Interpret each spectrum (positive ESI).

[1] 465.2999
83.0853 28
127.0161 74 C2H8O4P+
155.0126 121
177.1682 22
183.0443 716
184.0461 23
201.0547 155
265.2526 21
339.2917 999 C21H39O3+ (C2H7O4P lost)
340.2947 127
427.3217 23
447.2910 322 C23H44O6P+ (H2O lost)
448.2870 80
463.3471 21
C23H46O7P+; most likely C23H45O7P as [M+H]+. No structure assigned. Class: Glycerophospholipids. Estimated probability 0.97. Retention time: 548 s.
Ranked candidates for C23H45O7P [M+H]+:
CCCCCCCCC=CCCCCCCCC(=O)OCC(O)COP(=O)(O)OCC, p=50%
CCCCCCCCC=CCCCCCCCC(=O)OCC(O)COP(=O)(OC)OC, p=18%
none of these, p=32%

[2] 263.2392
79.0520 29
81.0702 66 C6H9+ (C12H22O lost)
83.0849 48 C6H11+ (C12H20O lost)
85.0649 29 C5H9O+ (C13H22 lost)
95.0857 162 C7H11+ (C11H20O lost)
99.0823 44 C6H11O+ (C12H20 lost)
108.0971 43
109.1008 111 C8H13+ (C10H18O lost)
123.1190 48 C9H15+ (C9H16O lost)
135.1163 32 C10H15+ (C8H16O lost)
137.1253 33
147.1167 70 C11H15+ (C7H16O lost)
149.0134 37
157.1447 29
161.1342 47 C12H17+ (C6H14O lost)
163.1491 54 C12H19+ (C6H12O lost)
165.1278 48 C11H17O+ (C7H14 lost)
165.1623 46
177.1705 49
245.2272 165 C18H29+ (H2O lost)
246.2380 48
263.2387 999 C18H31O+ precursor
Ion formula C18H31O+; adduct and structure open. Possibly formed in the source. Estimated probability 0.93. Retention time: 543 s.

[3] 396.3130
95.0867 177 C7H11+
119.0855 186 C9H11+
121.1034 192 C9H13+
131.0865 224 C10H11+
133.1023 222 C10H13+
137.1369 125
143.0864 145 C11H11+
145.1037 143 C11H13+
147.1176 148 C11H15+
149.0980 119 C10H13O+
171.1201 167
175.1127 135 C12H15O+
189.1653 145 C14H21+
191.1804 126 C14H23+
203.1811 274 C15H23+ (C8H19NO4 lost)
245.2343 126
269.2305 427 C20H29+ (C3H13NO4 lost)
287.2397 999 C20H31O+ (C3H11NO3 lost)
305.2514 142 C20H33O2+ (C3H9NO2 lost)
374.2614 130
379.2859 768 C23H39O4+ (NH3 lost)
380.2865 180
Ion formula C23H42NO4+; adduct and structure open. Estimated probability 1.00. Retention time: 547 s.

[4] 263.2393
81.0699 90 C6H9+ (C12H22O lost)
83.0858 20 C6H11+ (C12H20O lost)
95.0854 114 C7H11+ (C11H20O lost)
107.0841 17
109.1020 75 C8H13+ (C10H18O lost)
111.1170 16 C8H15+ (C10H16O lost)
119.0887 18
121.1027 40 C9H13+ (C9H18O lost)
123.1186 75 C9H15+ (C9H16O lost)
133.1017 56 C10H13+ (C8H18O lost)
135.1200 28
137.1345 50 C10H17+ (C8H14O lost)
141.1294 20 C9H17O+ (C9H14 lost)
147.1174 17 C11H15+ (C7H16O lost)
155.1467 18
161.1353 39 C12H17+ (C6H14O lost)
163.1497 36 C12H19+ (C6H12O lost)
165.1647 29 C12H21+ (C6H10O lost)
175.1488 29 C13H19+ (C5H12O lost)
245.2290 214 C18H29+ (H2O lost)
246.2301 37
263.2394 999 C18H31O+ precursor
Ion formula C18H31O+; adduct and structure open. Class: Fatty Acyls. Possibly formed in the source. Estimated probability 1.00. Retention time: 549 s.

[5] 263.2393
79.0542 29 C6H7+ (C12H24O lost)
81.0704 149 C6H9+ (C12H22O lost)
83.0852 32 C6H11+ (C12H20O lost)
93.0696 31 C7H9+ (C11H22O lost)
95.0853 151 C7H11+ (C11H20O lost)
97.0656 30 C6H9O+ (C12H22 lost)
109.1015 96 C8H13+ (C10H18O lost)
121.1030 70 C9H13+ (C9H18O lost)
123.1176 62 C9H15+ (C9H16O lost)
133.1017 77 C10H13+ (C8H18O lost)
135.1182 40 C10H15+ (C8H16O lost)
137.1344 49 C10H17+ (C8H14O lost)
147.1165 41 C11H15+ (C7H16O lost)
149.1349 51 C11H17+ (C7H14O lost)
151.1486 34 C11H19+ (C7H12O lost)
161.1339 48 C12H17+ (C6H14O lost)
175.1491 31 C13H19+ (C5H12O lost)
179.1813 38 C13H23+ (C5H8O lost)
189.1657 33 C14H21+ (C4H10O lost)
245.2298 238 C18H29+ (H2O lost)
246.2353 35
263.2395 999 C18H31O+ precursor
Ion formula C18H31O+; adduct and structure open. Possibly formed in the source. Estimated probability 1.00. Retention time: 548 s.

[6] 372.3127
81.0699 106 C6H9+
95.0858 117 C7H11+
109.1015 84 C8H13+
121.1021 61 C9H13+
123.1179 108 C9H15+
133.1027 55 C10H13+
135.1193 46 C10H15+
147.1178 52 C11H15+
149.1342 71 C11H17+
161.1338 67 C12H17+
163.1498 77 C12H19+
165.1656 61 C12H21+
175.1498 54 C13H19+ (C8H23NO4 lost)
179.1813 51 C13H23+ (C8H19NO4 lost)
245.2285 394 C18H29+ (C3H13NO4 lost)
246.2325 82
263.2390 999 C18H31O+ (C3H11NO3 lost)
264.2428 166
337.2757 307 C21H37O3+ (H2O + NH3 lost)
338.2782 59
355.2863 164
356.2904 45
Tentative: MG 18:2 (C21H38O4, [M+NH4]+). Retention time: 551 s.

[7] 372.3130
81.0695 111 C6H9+
95.0856 157 C7H11+
109.1015 92 C8H13+
121.1022 81 C9H13+
123.1175 114 C9H15+
133.1020 47 C10H13+
135.1180 49 C10H15+
147.1167 49 C11H15+
149.1335 52 C11H17+
151.1494 59 C11H19+
161.1339 71 C12H17+
163.1502 68 C12H19+
165.1655 58 C12H21+
175.1506 58 C13H19+ (C8H23NO4 lost)
179.1816 52 C13H23+ (C8H19NO4 lost)
245.2281 402 C18H29+ (C3H13NO4 lost)
246.2318 75
263.2392 999 C18H31O+ (C3H11NO3 lost)
264.2414 205
337.2758 366 C21H37O3+ (H2O + NH3 lost)
338.2798 60
355.2849 131
Level 3: C21H38O4 | [M+NH4]+ | MG 18:2 or isomer. Retention time: 549 s.

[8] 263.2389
81.0705 103 C6H9+ (C12H22O lost)
83.0851 63 C6H11+ (C12H20O lost)
93.0678 61
95.0858 201 C7H11+ (C11H20O lost)
97.0643 40 C6H9O+ (C12H22 lost)
107.0839 40
109.1039 137
121.1013 100 C9H13+ (C9H18O lost)
123.1164 63 C9H15+ (C9H16O lost)
133.0991 61
136.1203 41
137.1365 51
147.1185 118 C11H15+ (C7H16O lost)
151.1124 55 C10H15O+ (C8H16 lost)
155.1468 41
161.1346 152 C12H17+ (C6H14O lost)
165.1671 58
175.1500 62 C13H19+ (C5H12O lost)
197.1180 42
245.2295 284 C18H29+ (H2O lost)
246.2287 115
263.2392 999 C18H31O+ precursor
Ion formula C18H31O+; adduct and structure open. Possibly formed in the source. Estimated probability 1.00. Retention time: 544 s.

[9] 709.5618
81.0692 33
95.0869 35
109.1017 44 C8H13+
123.1171 61 C9H15+
133.1020 33
135.1171 39
137.1342 48 C10H17+
147.1186 43 C11H15+
149.1351 37
161.1347 54 C12H17+
163.1494 34
165.1668 49 C12H21+
175.1497 43 C13H19+
179.1803 50 C13H23+
245.2282 370 C18H29+
246.2306 58
263.2390 999 C18H31O+
264.2425 189
337.2750 419 C21H37O3+
338.2784 70
355.2873 329 C21H39O4+
356.2892 82
Ion formula C42H77O8+; adduct and structure open. Estimated probability 1.00. Retention time: 549 s.

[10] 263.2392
79.0535 25 C6H7+ (C12H24O lost)
81.0694 109 C6H9+ (C12H22O lost)
83.0847 48 C6H11+ (C12H20O lost)
93.0713 34 C7H9+ (C11H22O lost)
95.0852 96 C7H11+ (C11H20O lost)
107.0833 22
109.1012 65 C8H13+ (C10H18O lost)
119.0862 30 C9H11+ (C9H20O lost)
121.1025 61 C9H13+ (C9H18O lost)
123.1169 63 C9H15+ (C9H16O lost)
133.1015 29 C10H13+ (C8H18O lost)
135.1167 25 C10H15+ (C8H16O lost)
137.1318 38 C10H17+ (C8H14O lost)
147.1175 27 C11H15+ (C7H16O lost)
161.1328 25 C12H17+ (C6H14O lost)
163.1477 26 C12H19+ (C6H12O lost)
165.1652 37 C12H21+ (C6H10O lost)
175.1510 27 C13H19+ (C5H12O lost)
179.1815 34 C13H23+ (C5H8O lost)
245.2281 225 C18H29+ (H2O lost)
246.2327 34
263.2390 999 C18H31O+ precursor
Ion formula C18H31O+; adduct and structure open. Possibly formed in the source. Estimated probability 1.00. Retention time: 550 s.

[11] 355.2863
81.0694 97 C6H9+
95.0857 126 C7H11+
109.1020 100 C8H13+
121.1019 75 C9H13+
123.1175 96 C9H15+
135.1177 54 C10H15+
137.1334 60 C10H17+
147.1178 46 C11H15+
149.1336 59 C11H17+
151.1491 46 C11H19+
161.1336 66 C12H17+ (C9H22O4 lost)
163.1493 62 C12H19+ (C9H20O4 lost)
165.1659 66 C12H21+ (C9H18O4 lost)
175.1499 53 C13H19+ (C8H20O4 lost)
179.1806 60 C13H23+ (C8H16O4 lost)
245.2287 514 C18H29+ (C3H10O4 lost)
246.2314 93
263.2390 999 C18H31O+ (C3H8O3 lost)
264.2426 196
337.2755 374 C21H37O3+ (H2O lost)
338.2788 91
355.2857 144 C21H39O4+ precursor
Lipid MG 18:2 (C21H38O4, [M+H]+), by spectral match. May be an in-source fragment of scan 6. Retention time: 551 s.

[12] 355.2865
81.0695 124 C6H9+
83.0848 56 C6H11+
95.0863 106 C7H11+
97.1014 44 C7H13+
109.1018 85 C8H13+
121.1027 76 C9H13+
123.1175 118 C9H15+
133.1014 50 C10H13+
135.1181 47 C10H15+
137.1334 86 C10H17+
161.1339 66 C12H17+ (C9H22O4 lost)
163.1493 57 C12H19+ (C9H20O4 lost)
165.1637 76 C12H21+ (C9H18O4 lost)
175.1502 64 C13H19+ (C8H20O4 lost)
179.1822 65 C13H23+ (C8H16O4 lost)
245.2287 536 C18H29+ (C3H10O4 lost)
246.2320 72
263.2388 999 C18H31O+ (C3H8O3 lost)
264.2422 170
337.2753 526 C21H37O3+ (H2O lost)
338.2797 113
355.2862 165 C21H39O4+ precursor
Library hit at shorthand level: MG 18:2 | C21H38O4 | [M+H]+. Retention time: 543 s.

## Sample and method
Species: Mus musculus
MS platform: maXis
Preparation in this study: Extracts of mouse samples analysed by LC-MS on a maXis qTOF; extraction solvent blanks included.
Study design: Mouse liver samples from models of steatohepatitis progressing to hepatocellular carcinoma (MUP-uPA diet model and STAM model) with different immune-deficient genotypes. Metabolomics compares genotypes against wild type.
Genotype: Cd8a knockout
Model: MUP-uPA
Title: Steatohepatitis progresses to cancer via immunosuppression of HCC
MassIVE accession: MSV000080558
